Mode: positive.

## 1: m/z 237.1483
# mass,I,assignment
177.127,100,C12H17O+ loss of C2H4O2
237.148,46,precursor
135.117,46,C10H15+ loss of C4H6O3
93.070,34,C7H9+ loss of C7H12O3
107.086,32,C8H11+ loss of C6H10O3
159.117,31,C12H15+ loss of C2H6O3
131.086,29,C10H11+ loss of C4H10O3
119.086,26,C9H11+ loss of C5H10O3
121.065,25,C8H9O+ loss of C6H12O2
105.070,18,C8H9+ loss of C6H12O3
Result: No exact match. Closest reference: Jasmonic acid, CCC=CCC1C(=O)CCC1CC(=O)O ([M+H]+ 211.1329), shifted by +26.0157 (+C2H2). Formula C14H20O3, [M+H]+. The scaffold is a hypothesis. RT 4.8 min.

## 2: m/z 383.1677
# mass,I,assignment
383.167,100,precursor
121.101,97,C9H13+
323.146,72,C15H24NaO6+ loss of C2H4O2
93.070,52,C7H9+
79.054,40,C6H7+
263.125,14,C13H20NaO4+ loss of C4H8O4
83.010,6,C2H4NaO2+
324.149,5,
122.105,5,
365.321,4,
Result: Ion C17H28NaO8+, likely [M+Na]+ of C17H28O8; structure open. RT 4.8 min.
Structure candidates for C17H28O8 [M+Na]+, most likely first: 4,6,8-triacetyloxynonan-2-yl acetate, CC(=O)OC(C)CC(CC(CC(C)OC(C)=O)OC(C)=O)OC(C)=O 6%; [(2R,3R,4R,5S)-3,4,5-triacetyloxynonan-2-yl] acetate, CCCCC(OC(C)=O)C(OC(C)=O)C(OC(C)=O)C(C)OC(C)=O 4%; none of these 90%

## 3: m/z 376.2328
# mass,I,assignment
161.133,100,C12H17+
121.101,69,C9H13+
239.164,27,C14H23O3+ loss of C4H11NO4
133.101,26,
179.143,21,C12H19O+ loss of C6H15NO6
105.070,19,C8H9+
119.086,15,C9H11+
93.070,13,C7H9+
81.070,9,C6H9+
79.054,9,C6H7+
Result: Ion C18H34NO7+, likely [M+NH4]+ of C18H30O7; structure open. RT 4.8 min.

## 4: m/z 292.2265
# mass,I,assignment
292.227,100,precursor
274.216,31,C18H28NO+ loss of H2O
137.060,29,C8H9O2+ loss of C10H21N
246.222,18,C17H28N+ loss of CH2O2
166.086,17,C9H12NO2+ loss of C9H18
213.092,5,
167.090,4,
84.081,4,C5H10N+
222.098,3,
95.085,3,C7H11+ loss of C11H19NO2
Result: Composition C18H30NO2+; not identified further. RT 4.8 min.
Structure candidates for C18H29NO2 [M+H]+, most likely first: CCCCCC=CCCCNCCc1ccc(O)c(O)c1 18%; none of these 82%

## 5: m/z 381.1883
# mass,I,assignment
381.188,100,precursor
321.167,75,C16H26NaO5+ loss of C2H4O2
161.133,50,C12H17+
121.101,42,C9H13+
261.146,20,C14H22NaO3+ loss of C4H8O4
133.101,16,
105.070,12,C8H9+
119.086,10,C9H11+
93.070,9,C7H9+
201.125,8,C12H18NaO+ loss of C6H12O6
Result: Ion C18H30NaO7+, likely [M+Na]+ of C18H30O7; structure open. RT 4.8 min.

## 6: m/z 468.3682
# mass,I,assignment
379.300,100,C27H39O+ loss of H11NO4
397.310,67,C27H41O2+ loss of H9NO3
109.101,45,C8H13+
415.321,40,C27H43O3+ loss of 2 H2O + NH3
145.101,37,C11H13+
297.221,35,
251.179,31,C19H23+
171.117,29,C13H15+
361.289,29,
81.070,28,C6H9+
Result: Ion C27H50NO5+, likely [M+NH4]+ of C27H46O5; structure open. RT 4.7 min.

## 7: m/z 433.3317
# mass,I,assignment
397.311,100,C27H41O2+ loss of 2 H2O
81.070,84,C6H9+
211.148,80,C16H19+
95.085,79,C7H11+
159.117,78,C12H15+
191.107,77,C12H15O2+
109.101,75,C8H13+
101.060,74,C5H9O2+
119.085,64,C9H11+
177.127,60,C12H17O+
Result: Composition C27H45O4+; not identified further. RT 4.7 min.

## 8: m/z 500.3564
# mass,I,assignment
429.300,100,C27H41O4+ loss of H9NO3
500.358,40,precursor
447.309,28,C27H43O5+ loss of 2 H2O + NH3
430.304,13,
159.117,12,C12H15+
145.101,11,C11H13+
454.330,9,
95.085,9,C7H11+
213.164,9,C16H21+
81.070,9,C6H9+
Result: Composition C27H50NO7+; not identified further. RT 4.8 min.

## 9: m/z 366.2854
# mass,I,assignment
57.034,100,C3H5O+
157.122,39,C9H17O2+
59.050,28,C3H7O+
99.080,24,C6H11O+
84.081,23,
81.070,16,C6H9+
109.101,15,C8H13+
115.075,14,C6H11O2+
95.086,14,C7H11+
67.055,12,C5H7+
Result: Composition C18H40NO6+; not identified further. RT 4.7 min.

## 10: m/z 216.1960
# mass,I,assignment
174.185,100,C10H24NO+ loss of C2H2O
216.196,22,precursor
156.175,13,C10H22N+ loss of C2H4O2
198.185,11,C12H24NO+ loss of H2O
87.044,9,C4H7O2+ loss of C8H19N
175.189,5,
62.060,3,
57.070,2,
Result: Composition C12H26NO2+; not identified further. RT 4.7 min.

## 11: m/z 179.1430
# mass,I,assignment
161.133,100,C12H17+ loss of H2O
179.143,92,precursor
119.086,49,C9H11+ loss of C3H8O
95.086,48,C7H11+ loss of C5H8O
135.117,35,C10H15+ loss of C2H4O
133.101,30,
93.070,28,C7H9+ loss of C5H10O
81.070,28,C6H9+ loss of C6H10O
105.070,27,C8H9+ loss of C4H10O
121.101,20,C9H13+ loss of C3H6O
Result: Composition C12H19O+; not identified further. RT 4.8 min.

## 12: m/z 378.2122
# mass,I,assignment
121.101,100,C9H13+
93.070,47,C7H9+
79.054,38,C6H7+
301.164,7,C15H25O6+ loss of C2H7NO2
122.104,5,
319.151,5,
241.143,4,
237.148,4,
181.122,3,
139.112,3,
Result: Ion C17H32NO8+, likely [M+NH4]+ of C17H28O8; structure open. RT 4.8 min.
Structure candidates for C17H28O8 [M+NH4]+, most likely first: 4,6,8-triacetyloxynonan-2-yl acetate, CC(=O)OC(C)CC(CC(CC(C)OC(C)=O)OC(C)=O)OC(C)=O 21%; [5-acetyloxy-3,3-bis(2-acetyloxyethyl)pentyl] acetate, CC(=O)OCCC(CCOC(C)=O)(CCOC(C)=O)CCOC(C)=O 14%; [(2R,3R,4R,5S)-3,4,5-triacetyloxynonan-2-yl] acetate, CCCCC(OC(C)=O)C(OC(C)=O)C(OC(C)=O)C(C)OC(C)=O 6%; none of these 59%

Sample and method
Source: Homo sapiens
Mass spectrometer: Q Exactive
Study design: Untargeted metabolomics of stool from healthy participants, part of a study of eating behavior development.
Sample: extract: ethanol-water (9:1); clinical group: healthy; method: C18 RP-UHPLC, Q Exactive, positive mode; material: stool
Dataset: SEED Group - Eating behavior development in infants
Keywords: Metabolomics
